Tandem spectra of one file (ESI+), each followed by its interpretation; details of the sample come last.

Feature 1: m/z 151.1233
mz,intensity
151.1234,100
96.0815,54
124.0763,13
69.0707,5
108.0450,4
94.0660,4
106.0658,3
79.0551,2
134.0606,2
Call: Composition C9H15N2+; not identified further. RT = 245 s.
Peak assignments: m/z 69.0707 C5H9+ (C4H6N2 lost); m/z 79.0551 C6H7+ (C3H8N2 lost); m/z 94.0660 C6H8N+ (C3H7N lost); m/z 96.0815 C6H10N+ (C3H5N lost); m/z 106.0658 C7H8N+ (C2H7N lost); m/z 151.1234 precursor

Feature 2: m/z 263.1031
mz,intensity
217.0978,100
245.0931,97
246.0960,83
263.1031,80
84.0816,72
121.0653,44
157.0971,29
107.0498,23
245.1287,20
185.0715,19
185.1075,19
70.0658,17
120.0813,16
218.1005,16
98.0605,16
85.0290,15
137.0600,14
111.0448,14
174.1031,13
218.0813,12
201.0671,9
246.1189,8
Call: Composition C13H15N2O4+; not identified further. RT = 248 s.
Peak assignments: m/z 70.0658 C4H8N+; m/z 84.0816 C5H10N+; m/z 85.0290 C4H5O2+; m/z 98.0605 C5H8NO+; m/z 107.0498 C7H7O+; m/z 111.0448 C6H7O2+; m/z 120.0813 C8H10N+; m/z 121.0653 C8H9O+; m/z 137.0600 C8H9O2+; m/z 185.0715 C11H9N2O+ (C2H6O3 lost); m/z 185.1075 C12H13N2+ (CH2O4 lost); m/z 201.0671 C11H9N2O2+ (C2H6O2 lost); m/z 217.0978 C12H13N2O2+ (CH2O2 lost); m/z 245.0931 C13H13N2O3+ (H2O lost); m/z 263.1031 precursor

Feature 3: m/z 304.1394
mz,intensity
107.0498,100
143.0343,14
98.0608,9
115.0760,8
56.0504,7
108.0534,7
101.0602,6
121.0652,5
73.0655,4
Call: Likely formula C13H18O7 ([M+NH4]+, ion C13H22NO7+). Likely class: Organooxygen compounds. RT = 247 s.
Peak assignments: m/z 73.0655 C4H9O+; m/z 101.0602 C5H9O2+; m/z 107.0498 C7H7O+; m/z 115.0760 C6H11O2+; m/z 121.0652 C8H9O+; m/z 143.0343 C6H7O4+
Candidates for C13H18O7 [M+NH4]+, with the chance of each: Salicin, OCc1ccccc1OC1OC(CO)C(O)C(O)C1O, p=0.25; 2-hydroxybenzyl beta-d-glucopyranoside, OCC1OC(OCc2ccccc2O)C(O)C(O)C1O, p=0.03; OCc1ccccc1OC1C(CO)OC(O)C(O)C1O, p=0.03; not listed, p=0.69

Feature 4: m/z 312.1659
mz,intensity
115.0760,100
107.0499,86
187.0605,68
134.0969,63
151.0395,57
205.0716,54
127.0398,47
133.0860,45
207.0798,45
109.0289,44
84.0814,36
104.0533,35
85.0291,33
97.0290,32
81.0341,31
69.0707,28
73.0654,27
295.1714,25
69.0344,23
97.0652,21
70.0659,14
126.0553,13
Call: Composition C12H26NO8+; not identified further. RT = 246 s.
Peak assignments: m/z 69.0344 C4H5O+; m/z 69.0707 C5H9+; m/z 73.0654 C4H9O+; m/z 81.0341 C5H5O+; m/z 85.0291 C4H5O2+; m/z 97.0290 C5H5O2+; m/z 97.0652 C6H9O+; m/z 107.0499 C7H7O+; m/z 109.0289 C6H5O2+; m/z 115.0760 C6H11O2+; m/z 127.0398 C6H7O3+; m/z 133.0860 C6H13O3+; m/z 151.0395 C8H7O3+

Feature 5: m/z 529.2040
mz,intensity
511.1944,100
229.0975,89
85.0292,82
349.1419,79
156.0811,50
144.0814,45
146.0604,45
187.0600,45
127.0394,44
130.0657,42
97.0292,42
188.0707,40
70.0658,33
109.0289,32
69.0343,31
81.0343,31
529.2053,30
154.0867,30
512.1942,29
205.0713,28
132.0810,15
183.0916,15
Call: Likely formula C23H32N2O12 ([M+H]+, ion C23H33N2O12+). RT = 245 s.
Peak assignments: m/z 69.0343 C4H5O+; m/z 70.0658 C4H8N+; m/z 81.0343 C5H5O+; m/z 85.0292 C4H5O2+; m/z 97.0292 C5H5O2+; m/z 109.0289 C6H5O2+; m/z 127.0394 C6H7O3+; m/z 130.0657 C9H8N+; m/z 132.0810 C9H10N+; m/z 144.0814 C10H10N+; m/z 146.0604 C9H8NO+; m/z 154.0867 C8H12NO2+; m/z 156.0811 C11H10N+; m/z 188.0707 C11H10NO2+; m/z 205.0713 C8H13O6+; m/z 229.0975 C13H13N2O2+; m/z 349.1419 C17H21N2O6+; m/z 511.1944 C23H31N2O11+ (H2O lost); m/z 529.2053 precursor

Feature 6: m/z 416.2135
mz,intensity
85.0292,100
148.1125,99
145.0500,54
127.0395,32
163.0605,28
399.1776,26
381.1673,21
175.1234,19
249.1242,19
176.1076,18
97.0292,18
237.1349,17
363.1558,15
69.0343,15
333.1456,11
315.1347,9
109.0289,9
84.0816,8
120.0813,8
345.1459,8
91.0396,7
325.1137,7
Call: Composition C16H34NO11+; not identified further. RT = 245 s.
Peak assignments: m/z 69.0343 C4H5O+; m/z 85.0292 C4H5O2+; m/z 91.0396 C3H7O3+; m/z 97.0292 C5H5O2+; m/z 109.0289 C6H5O2+; m/z 127.0395 C6H7O3+; m/z 145.0500 C6H9O4+; m/z 163.0605 C6H11O5+; m/z 176.1076 C11H14NO+; m/z 237.1349 C10H21O6+

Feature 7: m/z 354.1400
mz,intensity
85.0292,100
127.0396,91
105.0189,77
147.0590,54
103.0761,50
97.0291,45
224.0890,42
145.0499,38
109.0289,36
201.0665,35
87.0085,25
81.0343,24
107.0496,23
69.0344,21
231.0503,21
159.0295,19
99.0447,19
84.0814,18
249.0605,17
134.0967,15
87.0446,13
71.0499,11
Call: Likely formula C13H20O10 ([M+NH4]+, ion C13H24NO10+). RT = 248 s.
Peak assignments: m/z 69.0344 C4H5O+; m/z 71.0499 C4H7O+; m/z 81.0343 C5H5O+; m/z 85.0292 C4H5O2+; m/z 87.0085 C3H3O3+; m/z 87.0446 C4H7O2+; m/z 97.0291 C5H5O2+; m/z 99.0447 C5H7O2+; m/z 103.0761 C5H11O2+; m/z 105.0189 C3H5O4+; m/z 107.0496 C7H7O+; m/z 109.0289 C6H5O2+; m/z 127.0396 C6H7O3+; m/z 145.0499 C6H9O4+; m/z 159.0295 C6H7O5+

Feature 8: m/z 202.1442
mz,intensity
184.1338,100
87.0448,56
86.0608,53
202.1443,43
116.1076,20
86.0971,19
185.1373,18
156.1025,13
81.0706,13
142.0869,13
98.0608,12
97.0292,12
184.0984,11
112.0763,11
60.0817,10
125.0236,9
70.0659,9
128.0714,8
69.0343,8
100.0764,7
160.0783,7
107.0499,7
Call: Likely formula C10H19NO3 ([M+H]+, ion C10H20NO3+). RT = 246 s.
Peak assignments: m/z 60.0817 C3H10N+; m/z 69.0343 C4H5O+; m/z 70.0659 C4H8N+; m/z 81.0706 C6H9+; m/z 86.0608 C4H8NO+; m/z 86.0971 C5H12N+; m/z 87.0448 C4H7O2+; m/z 97.0292 C5H5O2+; m/z 98.0608 C5H8NO+; m/z 100.0764 C5H10NO+; m/z 107.0499 C7H7O+ (C3H13NO2 lost); m/z 112.0763 C6H10NO+ (C4H10O2 lost); m/z 116.1076 C6H14NO+ (C4H6O2 lost); m/z 128.0714 C6H10NO2+ (C4H10O lost); m/z 142.0869 C7H12NO2+ (C3H8O lost); m/z 156.1025 C8H14NO2+ (C2H6O lost); m/z 184.1338 C10H18NO2+ (H2O lost); m/z 202.1443 precursor

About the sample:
Organism or sample type: Cyrtopodium glutiniferum
Acquired on: Q Exactive Plus
Preparation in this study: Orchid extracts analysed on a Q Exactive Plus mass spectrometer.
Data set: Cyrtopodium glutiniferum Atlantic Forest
